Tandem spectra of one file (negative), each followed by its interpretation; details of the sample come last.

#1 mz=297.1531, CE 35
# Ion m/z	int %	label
297.1527	100	C16H25O3S- precursor
183.0118	57	C8H7O3S-
184.0197	10	C8H8O3S-•
197.0277	3	C9H9O3S-
79.9570	2
170.0038	2
-> Composition C16H25O3S-; not identified further. Likely class: Benzene and substituted derivatives. (p = 1.00). Retention 721 s.

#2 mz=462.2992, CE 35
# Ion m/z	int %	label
78.9587	100	O3P-
462.2987	59	C23H45NO6P- precursor
196.0377	36	C5H11NO5P-
140.0115	30	C2H7NO4P-
265.2534	12	C18H33O-
174.9556	11
152.9953	7	C3H6O5P-
96.9694	4
401.2442	3
122.0007	3
-> Composition C23H45NO6P-; not identified further. Likely class: Glycerophospholipids. (p = 1.00). Retention 728 s.

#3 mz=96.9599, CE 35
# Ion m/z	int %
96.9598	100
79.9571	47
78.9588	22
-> Composition HO4S-; not identified further. May be an in-source fragment. (p = 0.98). Retention 733 s.

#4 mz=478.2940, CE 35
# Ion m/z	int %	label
281.2484	100	C18H33O2-
78.9587	15	O3P-
478.2937	14	C23H45NO7P- precursor
196.0378	10	C5H11NO5P-
140.0115	3
-> Level 3: LPE 18:1 | C23H46NO7P | [M-H]-. Double-bond position and branching are not determined. Retention 720 s.

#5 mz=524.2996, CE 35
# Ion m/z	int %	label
152.9955	100	C3H6O5P-
78.9587	38	O3P-
437.2670	23	C21H42O7P- (C3H5NO2 lost)
524.2982	7	C24H47NO9P- precursor
174.9558	4
171.0060	3	C3H8O6P-
96.9694	3
-> LPS 18:0, C24H48NO9P, [M-H]- (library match). Branching and the place of the chain on the backbone are not determined. Compound class: lysophosphatidylserine. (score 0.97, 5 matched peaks). Retention 723 s.

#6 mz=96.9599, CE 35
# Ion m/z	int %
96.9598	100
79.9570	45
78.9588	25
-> Composition HO4S-; not identified further. May be an in-source fragment. (p = 0.96). Retention 728 s.

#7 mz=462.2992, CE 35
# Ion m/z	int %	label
78.9587	100	O3P-
462.2987	60	C23H45NO6P- precursor
196.0377	38	C5H11NO5P-
140.0115	35	C2H7NO4P-
265.2533	13	C18H33O-
152.9955	5	C3H6O5P-
401.2458	4
174.9558	3
-> Composition C23H45NO6P-; not identified further. Likely class: Glycerophospholipids. (p = 1.00). Retention 723 s.

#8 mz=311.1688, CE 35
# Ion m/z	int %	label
311.1685	100	C17H27O3S- precursor
183.0119	40	C8H7O3S-
174.9558	12
146.9609	7
184.0198	6	C8H8O3S-•
160.9766	2
197.0273	2	C9H9O3S-
-> Ion C17H27O3S-, likely [M-H]- of C17H28O3S; structure open. Likely class: Benzene and substituted derivatives. (p = 1.00). Retention 719 s.
Candidates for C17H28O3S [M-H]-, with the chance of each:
  4-undecan-3-ylbenzenesulfonic acid, CCCCCCCCC(CC)c1ccc(S(=O)(=O)O)cc1: 12%
  4-undecan-6-ylbenzenesulfonic acid, CCCCCC(CCCCC)c1ccc(S(=O)(=O)O)cc1: 11%
  4-undecan-2-ylbenzenesulfonic acid, CCCCCCCCCC(C)c1ccc(S(=O)(=O)O)cc1: 6%
  C11-LAS, CCCCCCC(CCCC)c1ccc(S(=O)(=O)O)cc1: 5%
  none of these: 66%

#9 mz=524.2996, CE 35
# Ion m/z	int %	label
152.9955	100	C3H6O5P-
78.9587	38	O3P-
437.2674	20	C21H42O7P- (C3H5NO2 lost)
524.2975	7	C24H47NO9P- precursor
174.9558	5
96.9694	4
-> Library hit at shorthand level: LPS 18:0 | C24H48NO9P | [M-H]-. (lysophosphatidylserine). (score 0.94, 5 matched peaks). Retention 728 s.

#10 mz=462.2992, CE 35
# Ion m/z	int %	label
78.9587	100	O3P-
462.2974	39	C23H45NO6P- precursor
174.9558	27
140.0116	25	C2H7NO4P-
196.0374	19	C5H11NO5P-
96.9693	14	H2O4P-
134.9156	8
137.0736	8
53.0746	6
-> Composition C23H45NO6P-; not identified further. (p = 0.99). Retention 734 s.

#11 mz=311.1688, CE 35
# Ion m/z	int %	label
311.1683	100	C17H27O3S- precursor
183.0118	54	C8H7O3S-
174.9557	32
146.9608	25
184.0198	8	C8H8O3S-•
118.9659	4
197.0277	2	C9H9O3S-
-> Ion C17H27O3S-, likely [M-H]- of C17H28O3S; structure open. Likely class: Benzene and substituted derivatives. (p = 1.00). Retention 724 s.
Candidates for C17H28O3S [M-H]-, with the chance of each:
  4-undecan-3-ylbenzenesulfonic acid, CCCCCCCCC(CC)c1ccc(S(=O)(=O)O)cc1: 12%
  4-undecan-6-ylbenzenesulfonic acid, CCCCCC(CCCCC)c1ccc(S(=O)(=O)O)cc1: 11%
  4-undecan-2-ylbenzenesulfonic acid, CCCCCCCCCC(C)c1ccc(S(=O)(=O)O)cc1: 6%
  C11-LAS, CCCCCCC(CCCC)c1ccc(S(=O)(=O)O)cc1: 5%
  none of these: 66%

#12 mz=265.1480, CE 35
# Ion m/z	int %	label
96.9598	100	HO4S-
219.8454	61
79.9570	59
265.1479	26	C12H25O4S- precursor
61.9881	26
112.9852	10
100.9334	9
80.9648	6	HO3S-
117.9105	6
134.9535	5
196.8386	5
-> Composition C12H25O4S-; not identified further. Likely class: Organic sulfuric acids and derivatives. (p = 1.00). Retention 736 s.

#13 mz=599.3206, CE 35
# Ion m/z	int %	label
283.2640	100	C18H35O2-
152.9955	86	C3H6O5P-
61.9880	60
78.9587	50	O3P-
241.0116	44	C6H10O8P-
599.3199	34	C27H52O12P- precursor
315.0484	15	C9H16O10P-
96.9693	10	H2O4P-
223.0011	4
174.9558	3
-> [M-H]- of LPI 18:0, C27H53O12P (rule-based lipid annotation). The spectrum gives chain length, not branching or attachment site. Retention 718 s.

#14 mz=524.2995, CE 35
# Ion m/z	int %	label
152.9955	100	C3H6O5P-
78.9587	35	O3P-
437.2670	23	C21H42O7P- (C3H5NO2 lost)
524.2977	6	C24H47NO9P- precursor
96.9693	3
-> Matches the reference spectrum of LPS 18:0: C24H48NO9P, ion [M-H]-. Branching and the place of the chain on the backbone are not determined. Belongs to lysophosphatidylserine. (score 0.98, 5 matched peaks). Retention 718 s.

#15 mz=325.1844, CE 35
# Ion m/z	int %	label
325.1841	100	C18H29O3S- precursor
183.0119	49	C8H7O3S-
184.0196	9	C8H8O3S-•
146.9609	3
174.9559	3
279.2333	3
104.9287	3
96.9599	2
100.9333	2
79.9570	2
197.0276	2	C9H9O3S-
111.0197	2
119.0500	2
-> Ion C18H29O3S-, likely [M-H]- of C18H30O3S; structure open. Likely class: Benzene and substituted derivatives. (p = 0.96). Retention 728 s.
Candidates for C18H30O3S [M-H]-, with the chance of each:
  4-dodecan-2-ylbenzenesulfonic acid, CCCCCCCCCCC(C)c1ccc(S(=O)(=O)O)cc1: 23%
  4-dodecan-3-ylbenzenesulfonic acid, CCCCCCCCCC(CC)c1ccc(S(=O)(=O)O)cc1: 10%
  Dodecylbenzenesulfonic acid, CCCCCCCCCCCCc1ccc(S(=O)(=O)O)cc1: 3%
  none of these: 64%

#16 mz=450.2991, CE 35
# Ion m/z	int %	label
78.9587	100	O3P-
450.2988	54	C22H45NO6P- precursor
140.0115	39	C2H7NO4P-
196.0376	31	C5H11NO5P-
253.2534	25	C17H33O-
283.2636	6	C18H35O2-
251.2380	5	C17H31O-
174.9558	5
409.4297	4
282.2516	4
353.2505	4
52.9628	4
392.8315	4
338.8800	4
121.9132	4
108.8585	4
-> Composition C22H45NO6P-; not identified further. Likely class: Glycerophospholipids. (p = 1.00). Retention 722 s.

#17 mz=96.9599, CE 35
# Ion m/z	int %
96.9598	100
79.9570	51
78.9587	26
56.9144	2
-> Composition HO4S-; not identified further. May be an in-source fragment. (p = 0.98). Retention 724 s.

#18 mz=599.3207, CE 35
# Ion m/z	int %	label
283.2640	100	C18H35O2-
152.9954	84	C3H6O5P-
78.9587	50	O3P-
241.0114	45	C6H10O8P-
599.3189	35	C27H52O12P- precursor
61.9880	23
315.0483	15	C9H16O10P-
96.9693	11	H2O4P-
174.9561	10
149.9838	8
149.9747	7
149.9921	6
150.0014	6
520.2863	4
540.8520	4
150.0179	4
149.9657	4
331.9501	4
-> Lipid: LPI 18:0 (C27H53O12P, [M-H]-). The spectrum gives chain length, not branching or attachment site. Retention 724 s.

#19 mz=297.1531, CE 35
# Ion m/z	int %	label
297.1528	100	C16H25O3S- precursor
183.0118	64	C8H7O3S-
96.9599	15
184.0197	10	C8H8O3S-•
79.9571	9
92.9278	4
75.0489	4
52.9417	3
-> Ion C16H25O3S-, likely [M-H]- of C16H26O3S; structure open. Likely class: Benzene and substituted derivatives. (p = 0.96). Retention 732 s.
Candidates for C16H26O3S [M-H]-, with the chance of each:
  4-decan-3-ylbenzenesulfonic acid, CCCCCCCC(CC)c1ccc(S(=O)(=O)O)cc1: 18%
  4-decan-2-ylbenzenesulfonic acid, CCCCCCCCC(C)c1ccc(S(=O)(=O)O)cc1: 7%
  4-decylbenzenesulfonic acid, CCCCCCCCCCc1ccc(S(=O)(=O)O)cc1: 5%
  4-decan-5-ylbenzenesulfonic acid, CCCCCC(CCCC)c1ccc(S(=O)(=O)O)cc1: 4%
  C10-LAS, CCCCCCC(CCC)c1ccc(S(=O)(=O)O)cc1: 4%
  none of these: 62%

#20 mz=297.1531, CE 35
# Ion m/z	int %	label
297.1527	100	C16H25O3S- precursor
183.0118	61	C8H7O3S-
184.0199	12	C8H8O3S-•
79.9570	4
96.9598	4
170.0039	2
197.0278	2
-> Ion C16H25O3S-, likely [M-H]- of C16H26O3S; structure open. Likely class: Benzene and substituted derivatives. (p = 0.99). Retention 726 s.
Candidates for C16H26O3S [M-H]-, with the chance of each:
  4-decan-3-ylbenzenesulfonic acid, CCCCCCCC(CC)c1ccc(S(=O)(=O)O)cc1: 19%
  4-decan-2-ylbenzenesulfonic acid, CCCCCCCCC(C)c1ccc(S(=O)(=O)O)cc1: 7%
  4-decylbenzenesulfonic acid, CCCCCCCCCCc1ccc(S(=O)(=O)O)cc1: 5%
  4-decan-5-ylbenzenesulfonic acid, CCCCCC(CCCC)c1ccc(S(=O)(=O)O)cc1: 4%
  C10-LAS, CCCCCCC(CCC)c1ccc(S(=O)(=O)O)cc1: 4%
  none of these: 61%

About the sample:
Sample origin: Homo sapiens
Acquired on: Thermo Fusion Tribrid Orbitrap
Preparation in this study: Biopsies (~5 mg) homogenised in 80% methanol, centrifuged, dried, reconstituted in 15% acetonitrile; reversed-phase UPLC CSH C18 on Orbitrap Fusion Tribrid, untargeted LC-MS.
Sample: material: colon biopsy; clinical group: non-IBD control; treatment: none (non-IBD control); chromatography: Reversed phase; ACQUITY UPLC CSH C18 (100 x 1 mm, 1.7 um); factor: Control
Data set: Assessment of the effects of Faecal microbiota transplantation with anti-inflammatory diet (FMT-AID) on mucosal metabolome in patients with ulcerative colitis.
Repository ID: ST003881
